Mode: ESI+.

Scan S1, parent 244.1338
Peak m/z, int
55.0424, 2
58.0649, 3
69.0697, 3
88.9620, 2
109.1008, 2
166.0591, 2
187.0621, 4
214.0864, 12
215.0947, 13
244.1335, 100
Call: Ion formula C15H18NO2+; adduct and structure open. RT 5.1 min.
Peak assignments: 244.1335 = C15H18NO2+ (precursor); 215.0947 = C13H13NO2+•; 214.0864 = C13H12NO2+; 187.0621 = C11H9NO2+•; 109.1008 = C8H13+; 69.0697 = C5H9+; 58.0649 = C3H8N+
Candidates for C15H17NO2 [M+H]+, with the chance of each: 2-(4-Ethoxy-3,5-dimethyl-phenyl)-pyridin-3-ol, CCOc1c(C)cc(-c2ncccc2O)cc1C (0.13); CCCc1c(O)c2cccc3c2n(c1=O)CCC3 (0.06); 7-ethoxy-2,3,4,10-tetrahydro-1H-acridin-9-one, CCOc1ccc2[nH]c3c(c(=O)c2c1)CCCC3 (0.04); 5-butan-2-yl-7-methyl-[1,3]dioxolo[4,5-g]isoquinoline, CCC(C)c1nc(C)cc2cc3c(cc12)OCO3 (0.03); something else (0.74)

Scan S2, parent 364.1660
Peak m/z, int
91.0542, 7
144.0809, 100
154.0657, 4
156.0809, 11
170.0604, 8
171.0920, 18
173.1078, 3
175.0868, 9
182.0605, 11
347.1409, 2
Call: C21H22N3O3+; most likely C21H21N3O3 as [M+H]+. No structure assigned. Class: Carboxylic acids and derivatives. RT 5.2 min.
Peak assignments: 182.0605 = C12H8NO+; 175.0868 = C10H11N2O+; 171.0920 = C11H11N2+; 170.0604 = C11H8NO+; 156.0809 = C11H10N+; 154.0657 = C11H8N+; 144.0809 = C10H10N+; 91.0542 = C7H7+
Candidates for C21H21N3O3 [M+H]+, with the chance of each: O=C(O)C(Cc1ccccc1)NC(=O)C1Cc2c([nH]c3ccccc23)CN1 (in silico) (0.15); O=C(O)C(Cc1ccccc1)NC(=O)N1CCc2c([nH]c3ccccc23)C1 (0.04); something else (0.81)

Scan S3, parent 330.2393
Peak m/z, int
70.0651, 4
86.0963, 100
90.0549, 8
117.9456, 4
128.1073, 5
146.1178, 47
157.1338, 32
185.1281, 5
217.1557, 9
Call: C16H32N3O4+; most likely C16H31N3O4 as [M+H]+. No structure assigned. Class: Polypeptides. RT 5.3 min.
Peak assignments: 185.1281 = C9H17N2O2+; 157.1338 = C8H17N2O+; 146.1178 = C7H16NO2+; 128.1073 = C7H14NO+; 90.0549 = C3H8NO2+; 86.0963 = C5H12N+; 70.0651 = C4H8N+

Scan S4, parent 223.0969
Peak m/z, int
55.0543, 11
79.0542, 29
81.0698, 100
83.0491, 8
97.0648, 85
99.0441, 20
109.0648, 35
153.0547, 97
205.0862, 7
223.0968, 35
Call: Ion formula C12H15O4+; adduct and structure open. RT 5.3 min.
Peak assignments: 223.0968 = C12H15O4+ (precursor); 205.0862 = C12H13O3+; 153.0547 = C8H9O3+; 109.0648 = C7H9O+; 99.0441 = C5H7O2+; 97.0648 = C6H9O+; 83.0491 = C5H7O+; 81.0698 = C6H9+; 79.0542 = C6H7+; 55.0543 = C4H7+

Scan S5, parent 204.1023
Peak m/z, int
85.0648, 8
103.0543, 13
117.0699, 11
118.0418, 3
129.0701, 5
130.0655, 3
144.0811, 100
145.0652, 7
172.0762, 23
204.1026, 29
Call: Ion formula C12H14NO2+; adduct and structure open. RT 5.1 min.
Peak assignments: 204.1026 = C12H14NO2+ (precursor); 172.0762 = C11H10NO+; 145.0652 = C10H9O+; 144.0811 = C10H10N+; 129.0701 = C10H9+; 117.0699 = C9H9+; 103.0543 = C8H7+; 85.0648 = C5H9O+

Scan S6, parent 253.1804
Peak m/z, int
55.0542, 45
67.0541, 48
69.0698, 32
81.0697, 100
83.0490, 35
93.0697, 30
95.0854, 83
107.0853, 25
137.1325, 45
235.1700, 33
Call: Ion formula C15H25O3+; adduct and structure open. RT 5.2 min.
Peak assignments: 235.1700 = C15H23O2+; 137.1325 = C10H17+; 107.0853 = C8H11+; 95.0854 = C7H11+; 93.0697 = C7H9+; 83.0490 = C5H7O+; 81.0697 = C6H9+; 69.0698 = C5H9+; 67.0541 = C5H7+; 55.0542 = C4H7+

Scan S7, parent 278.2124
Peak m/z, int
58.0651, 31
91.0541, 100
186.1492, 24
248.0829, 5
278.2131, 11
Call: C17H28NO2+; most likely C17H28NO2 as [M]+. No structure assigned. Class: Benzene and substituted derivatives. RT 5.1 min.
Peak assignments: 278.2131 = C17H28NO2+ (precursor); 186.1492 = C10H20NO2+; 91.0541 = C7H7+; 58.0651 = C3H8N+
Candidates for C17H28NO2 [M]+, with the chance of each: C[N+](C)(CCCCCCCC(=O)O)Cc1ccccc1 (in silico) (0.24); something else (0.76)

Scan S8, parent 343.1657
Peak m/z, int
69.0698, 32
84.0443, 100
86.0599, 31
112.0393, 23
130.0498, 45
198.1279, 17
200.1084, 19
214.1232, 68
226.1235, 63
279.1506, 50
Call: Ion formula C19H23N2O4+; adduct and structure open. RT 5.3 min.
Peak assignments: 226.1235 = C15H16NO+; 214.1232 = C14H16NO+; 198.1279 = C14H16N+; 130.0498 = C5H8NO3+; 112.0393 = C5H6NO2+; 86.0599 = C4H8NO+; 84.0443 = C4H6NO+; 69.0698 = C5H9+

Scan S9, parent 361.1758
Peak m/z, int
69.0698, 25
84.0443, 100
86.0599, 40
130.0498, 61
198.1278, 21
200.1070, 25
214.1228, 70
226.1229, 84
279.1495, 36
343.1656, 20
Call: C19H25N2O5+; most likely C19H24N2O5 as [M+H]+. No structure assigned. RT 5.3 min.
Peak assignments: 343.1656 = C19H23N2O4+; 279.1495 = C18H19N2O+; 226.1229 = C15H16NO+; 214.1228 = C14H16NO+; 200.1070 = C13H14NO+; 198.1278 = C14H16N+; 130.0498 = C5H8NO3+; 86.0599 = C4H8NO+; 84.0443 = C4H6NO+; 69.0698 = C5H9+

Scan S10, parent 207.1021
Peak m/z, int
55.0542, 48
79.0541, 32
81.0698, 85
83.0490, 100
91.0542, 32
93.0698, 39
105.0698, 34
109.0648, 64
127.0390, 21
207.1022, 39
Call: Ion formula C12H15O3+; adduct and structure open. RT 5.3 min.
Peak assignments: 207.1022 = C12H15O3+ (precursor); 127.0390 = C6H7O3+; 109.0648 = C7H9O+; 105.0698 = C8H9+; 93.0698 = C7H9+; 91.0542 = C7H7+; 83.0490 = C5H7O+; 81.0698 = C6H9+; 79.0541 = C6H7+; 55.0542 = C4H7+

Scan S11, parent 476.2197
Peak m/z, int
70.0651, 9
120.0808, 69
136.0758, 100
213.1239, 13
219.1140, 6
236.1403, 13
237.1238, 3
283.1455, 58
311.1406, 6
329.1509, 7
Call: C27H30N3O5+; most likely C27H29N3O5 as [M+H]+. No structure assigned. Class: Polypeptides. RT 5.1 min.
Peak assignments: 329.1509 = C18H21N2O4+; 236.1403 = C14H20O3+•; 213.1239 = C10H17N2O3+; 136.0758 = C8H10NO+; 120.0808 = C8H10N+; 70.0651 = C4H8N+
Candidates for C27H29N3O5 [M+H]+, with the chance of each: Phe-Tyr-Phe, NC(Cc1ccccc1)C(=O)NC(Cc1ccc(O)cc1)C(=O)NC(Cc1ccccc1)C(=O)O (0.49); Tyr-Phe-Phe, NC(Cc1ccc(O)cc1)C(=O)NC(Cc1ccccc1)C(=O)NC(Cc1ccccc1)C(=O)O (0.13); Phe-Phe-Tyr, NC(Cc1ccccc1)C(=O)NC(Cc1ccccc1)C(=O)NC(Cc1ccc(O)cc1)C(=O)O (0.11); something else (0.27)

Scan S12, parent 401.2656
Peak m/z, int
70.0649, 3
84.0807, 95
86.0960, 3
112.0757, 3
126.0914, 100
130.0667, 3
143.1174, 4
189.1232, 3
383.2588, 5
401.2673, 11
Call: C20H37N2O6+; most likely C20H36N2O6 as [M+H]+. No structure assigned. RT 5.2 min.
Peak assignments: 401.2673 = C20H37N2O6+ (precursor); 126.0914 = C7H12NO+; 84.0807 = C5H10N+
Candidates for C20H36N2O6 [M+H]+, with the chance of each: CC(=O)NCCCCC(NC(=O)CCCCCCCCCCC(=O)O)C(=O)O (in silico) (0.06); CC(=O)NC(CCCCNC(=O)CCCCCCCCCCC(=O)O)C(=O)O (in silico) (0.05); something else (0.89)

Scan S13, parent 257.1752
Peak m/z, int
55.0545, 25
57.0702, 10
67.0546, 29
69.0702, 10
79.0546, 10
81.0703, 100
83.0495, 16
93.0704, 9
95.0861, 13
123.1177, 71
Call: C14H25O4+; most likely C14H24O4 as [M+H]+. No structure assigned. RT 5.2 min.
Peak assignments: 123.1177 = C9H15+; 95.0861 = C7H11+; 93.0704 = C7H9+; 83.0495 = C5H7O+; 81.0703 = C6H9+; 79.0546 = C6H7+; 69.0702 = C5H9+; 67.0546 = C5H7+; 57.0702 = C4H9+; 55.0545 = C4H7+

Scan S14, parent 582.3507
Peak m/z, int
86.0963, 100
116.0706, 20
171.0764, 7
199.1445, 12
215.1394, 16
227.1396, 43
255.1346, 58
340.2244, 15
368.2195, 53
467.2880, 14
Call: C28H48N5O8+; most likely C28H47N5O8 as [M+H]+. No structure assigned. Class: Carboxylic acids and derivatives. RT 5.1 min.
Peak assignments: 368.2195 = C20H32O6+•; 255.1346 = C12H19N2O4+; 227.1396 = C11H19N2O3+; 215.1394 = C10H19N2O3+; 199.1445 = C10H19N2O2+; 171.0764 = C7H11N2O3+; 116.0706 = C5H10NO2+; 86.0963 = C5H12N+

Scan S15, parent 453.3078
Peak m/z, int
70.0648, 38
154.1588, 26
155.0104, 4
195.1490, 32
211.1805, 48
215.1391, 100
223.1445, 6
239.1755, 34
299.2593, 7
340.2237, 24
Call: C23H41N4O5+; most likely C23H40N4O5 as [M+H]+. No structure assigned. RT 5.1 min.
Peak assignments: 340.2237 = C17H30N3O4+; 239.1755 = C13H23N2O2+; 223.1445 = C12H19N2O2+; 215.1391 = C10H19N2O3+; 211.1805 = C12H23N2O+; 195.1490 = C11H19N2O+; 154.1588 = C10H20N+; 70.0648 = C4H8N+

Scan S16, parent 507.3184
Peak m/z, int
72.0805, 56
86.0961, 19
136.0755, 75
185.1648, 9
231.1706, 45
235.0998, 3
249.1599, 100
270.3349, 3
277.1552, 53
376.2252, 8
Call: C26H43N4O6+; most likely C26H42N4O6 as [M+H]+. No structure assigned. RT 5.1 min.
Peak assignments: 277.1552 = C15H21N2O3+; 249.1599 = C14H21N2O2+; 231.1706 = C11H23N2O3+; 185.1648 = C10H21N2O+; 136.0755 = C8H10NO+; 86.0961 = C5H12N+; 72.0805 = C4H10N+

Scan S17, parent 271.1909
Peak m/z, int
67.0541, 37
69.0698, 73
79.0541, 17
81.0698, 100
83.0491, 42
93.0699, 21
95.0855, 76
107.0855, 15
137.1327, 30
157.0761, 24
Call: C15H27O4+; most likely C15H26O4 as [M+H]+. No structure assigned. RT 5.2 min.
Peak assignments: 137.1327 = C10H17+; 107.0855 = C8H11+; 95.0855 = C7H11+; 93.0699 = C7H9+; 83.0491 = C5H7O+; 81.0698 = C6H9+; 79.0541 = C6H7+; 69.0698 = C5H9+; 67.0541 = C5H7+

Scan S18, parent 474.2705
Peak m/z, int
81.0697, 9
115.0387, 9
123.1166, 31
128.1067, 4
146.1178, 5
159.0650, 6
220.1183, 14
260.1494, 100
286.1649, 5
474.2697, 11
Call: C23H40NO9+; most likely C23H39NO9 as [M+H]+. No structure assigned. Class: Carboxylic acids and derivatives. RT 5.1 min.
Peak assignments: 474.2697 = C23H40NO9+ (precursor); 286.1649 = C14H24NO5+; 260.1494 = C12H22NO5+; 220.1183 = C9H18NO5+; 159.0650 = C7H11O4+; 146.1178 = C7H16NO2+; 128.1067 = C7H14NO+; 123.1166 = C9H15+; 115.0387 = C5H7O3+; 81.0697 = C6H9+
Candidates for C23H39NO9 [M+H]+, with the chance of each: COC(=O)CCC(=O)OCCOCCN1C(C)(C)CC(OC(=O)CCC(=O)OC)CC1(C)C (in silico) (0.22); something else (0.78)

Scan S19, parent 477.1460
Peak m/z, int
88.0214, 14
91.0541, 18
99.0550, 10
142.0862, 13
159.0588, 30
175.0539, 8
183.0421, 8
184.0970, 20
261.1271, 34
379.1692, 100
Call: C19H30N2O8PS+; most likely C19H29N2O8PS as [M+H]+. No structure assigned. Class: Carboxylic acids and derivatives. RT 5.3 min.
Peak assignments: 379.1692 = C19H27N2O4S+; 184.0970 = C9H14NO3+; 183.0421 = C5H12O5P+; 159.0588 = C6H11N2OS+; 142.0862 = C7H12NO2+; 99.0550 = C4H7N2O+; 91.0541 = C7H7+; 88.0214 = C3H6NS+
Candidates for C19H29N2O8PS [M+H]+, with the chance of each: CC(C)(COP(=O)(O)O)C(O)C(=O)NCCC(=O)NCCSC(=O)Cc1ccccc1 (in silico) (0.22); something else (0.78)

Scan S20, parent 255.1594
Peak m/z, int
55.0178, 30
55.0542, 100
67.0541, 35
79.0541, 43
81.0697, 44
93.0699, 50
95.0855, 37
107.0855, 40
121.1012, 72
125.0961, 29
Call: Ion formula C14H23O4+; adduct and structure open. RT 5.1 min.
Peak assignments: 125.0961 = C8H13O+; 121.1012 = C9H13+; 107.0855 = C8H11+; 95.0855 = C7H11+; 93.0699 = C7H9+; 81.0697 = C6H9+; 79.0541 = C6H7+; 67.0541 = C5H7+; 55.0542 = C4H7+; 55.0178 = C3H3O+

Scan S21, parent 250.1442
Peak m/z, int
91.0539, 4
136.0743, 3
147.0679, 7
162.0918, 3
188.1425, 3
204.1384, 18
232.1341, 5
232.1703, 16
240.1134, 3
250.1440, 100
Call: Ion formula C14H20NO3+; adduct and structure open. RT 5.2 min.
Peak assignments: 250.1440 = C14H20NO3+ (precursor); 232.1341 = C14H18NO2+; 204.1384 = C13H18NO+; 188.1425 = C13H18N+; 162.0918 = C10H12NO+; 147.0679 = C9H9NO+•; 91.0539 = C7H7+

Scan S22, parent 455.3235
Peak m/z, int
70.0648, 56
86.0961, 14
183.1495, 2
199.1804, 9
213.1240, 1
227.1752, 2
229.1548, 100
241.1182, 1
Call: Ion formula C23H43N4O5+; adduct and structure open. Class: Polypeptides. RT 5.1 min.
Peak assignments: 229.1548 = C11H21N2O3+; 199.1804 = C11H23N2O+; 86.0961 = C5H12N+; 70.0648 = C4H8N+

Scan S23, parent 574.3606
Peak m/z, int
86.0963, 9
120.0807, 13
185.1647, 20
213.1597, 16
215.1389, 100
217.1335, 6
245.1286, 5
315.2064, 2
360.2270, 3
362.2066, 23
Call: C30H48N5O6+; most likely C30H47N5O6 as [M+H]+. No structure assigned. Class: Polypeptides. RT 5.3 min.
Peak assignments: 362.2066 = C19H28N3O4+; 245.1286 = C14H17N2O2+; 217.1335 = C13H17N2O+; 215.1389 = C10H19N2O3+; 213.1597 = C11H21N2O2+; 185.1647 = C10H21N2O+; 120.0807 = C8H10N+; 86.0963 = C5H12N+

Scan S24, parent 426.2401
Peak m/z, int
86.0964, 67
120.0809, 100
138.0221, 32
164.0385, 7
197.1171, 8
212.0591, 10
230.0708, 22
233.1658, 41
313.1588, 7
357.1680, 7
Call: C24H32N3O4+; most likely C24H31N3O4 as [M+H]+. No structure assigned. Class: Polypeptides. RT 5.3 min.
Peak assignments: 313.1588 = C23H21O+; 230.0708 = C15H8N3+; 197.1171 = C11H17O3+; 120.0809 = C8H10N+; 86.0964 = C5H12N+
Candidates for C24H31N3O4 [M+H]+, with the chance of each: Phe-Leu-Phe, CC(C)CC(NC(=O)C(N)Cc1ccccc1)C(=O)NC(Cc1ccccc1)C(=O)O (0.25); Leu-Phe-Phe, CC(C)CC(N)C(=O)NC(Cc1ccccc1)C(=O)NC(Cc1ccccc1)C(=O)O (0.17); Phe-Ile-Phe, CCC(C)C(NC(=O)C(N)Cc1ccccc1)C(=O)NC(Cc1ccccc1)C(=O)O (0.06); Phe-Phe-Leu, CC(C)CC(NC(=O)C(Cc1ccccc1)NC(=O)C(N)Cc1ccccc1)C(=O)O (0.05); something else (0.47)

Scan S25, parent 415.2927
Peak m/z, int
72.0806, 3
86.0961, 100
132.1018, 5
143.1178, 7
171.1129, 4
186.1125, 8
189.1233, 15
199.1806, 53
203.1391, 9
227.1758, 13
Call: C20H39N4O5+; most likely C20H38N4O5 as [M+H]+. No structure assigned. Class: Polypeptides. RT 5.1 min.
Peak assignments: 227.1758 = C12H23N2O2+; 203.1391 = C9H19N2O3+; 199.1806 = C11H23N2O+; 189.1233 = C8H17N2O3+; 186.1125 = C9H16NO3+; 143.1178 = C7H15N2O+; 132.1018 = C6H14NO2+; 86.0961 = C5H12N+

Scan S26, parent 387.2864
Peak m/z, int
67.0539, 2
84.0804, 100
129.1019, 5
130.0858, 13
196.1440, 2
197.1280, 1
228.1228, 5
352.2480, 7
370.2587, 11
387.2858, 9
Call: C20H39N2O5+; most likely C20H38N2O5 as [M+H]+. No structure assigned. Class: Carboxylic acids and derivatives. RT 5.3 min.
Peak assignments: 387.2858 = C20H39N2O5+ (precursor); 370.2587 = C20H36NO5+; 352.2480 = C20H34NO4+; 228.1228 = C11H18NO4+; 130.0858 = C6H12NO2+; 129.1019 = C6H13N2O+; 84.0804 = C5H10N+

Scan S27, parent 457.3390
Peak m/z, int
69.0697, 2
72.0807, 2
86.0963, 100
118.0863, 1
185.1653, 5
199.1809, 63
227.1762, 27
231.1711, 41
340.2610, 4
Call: C23H45N4O5+; most likely C23H44N4O5 as [M+H]+. No structure assigned. RT 5.2 min.
Peak assignments: 231.1711 = C11H23N2O3+; 227.1762 = C12H23N2O2+; 199.1809 = C11H23N2O+; 185.1653 = C10H21N2O+; 86.0963 = C5H12N+

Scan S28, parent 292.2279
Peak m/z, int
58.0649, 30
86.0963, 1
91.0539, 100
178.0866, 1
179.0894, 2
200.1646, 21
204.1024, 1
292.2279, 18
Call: C18H30NO2+; most likely C18H30NO2 as [M]+. No structure assigned. Class: Benzene and substituted derivatives. RT 5.2 min.
Peak assignments: 292.2279 = C18H30NO2+ (precursor); 200.1646 = C11H22NO2+; 91.0539 = C7H7+; 58.0649 = C3H8N+
Candidates for C18H30NO2 [M]+, with the chance of each: C[N+](C)(CCCCCCCCC(=O)O)Cc1ccccc1 (in silico) (0.13); something else (0.87)

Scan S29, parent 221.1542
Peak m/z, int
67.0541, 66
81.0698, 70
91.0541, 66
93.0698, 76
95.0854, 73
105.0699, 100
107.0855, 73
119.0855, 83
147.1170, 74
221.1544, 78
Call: Level 4: C14H21O2+. RT 5.2 min.
Peak assignments: 221.1544 = C14H21O2+ (precursor); 147.1170 = C11H15+; 119.0855 = C9H11+; 107.0855 = C8H11+; 105.0699 = C8H9+; 95.0854 = C7H11+; 93.0698 = C7H9+; 91.0541 = C7H7+; 81.0698 = C6H9+; 67.0541 = C5H7+

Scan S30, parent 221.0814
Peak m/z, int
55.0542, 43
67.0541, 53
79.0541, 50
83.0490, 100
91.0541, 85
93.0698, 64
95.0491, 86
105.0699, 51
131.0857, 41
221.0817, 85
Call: Ion formula C12H13O4+; adduct and structure open. RT 5.3 min.
Peak assignments: 221.0817 = C12H13O4+ (precursor); 131.0857 = C10H11+; 105.0699 = C8H9+; 95.0491 = C6H7O+; 93.0698 = C7H9+; 91.0541 = C7H7+; 83.0490 = C5H7O+; 79.0541 = C6H7+; 67.0541 = C5H7+; 55.0542 = C4H7+

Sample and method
Species: Streptomyces coelicolor
Instrument: Orbitrap ID-X
This injection: method: Orbitrap ID-X LC-MS/MS; extract: butanol
Dataset: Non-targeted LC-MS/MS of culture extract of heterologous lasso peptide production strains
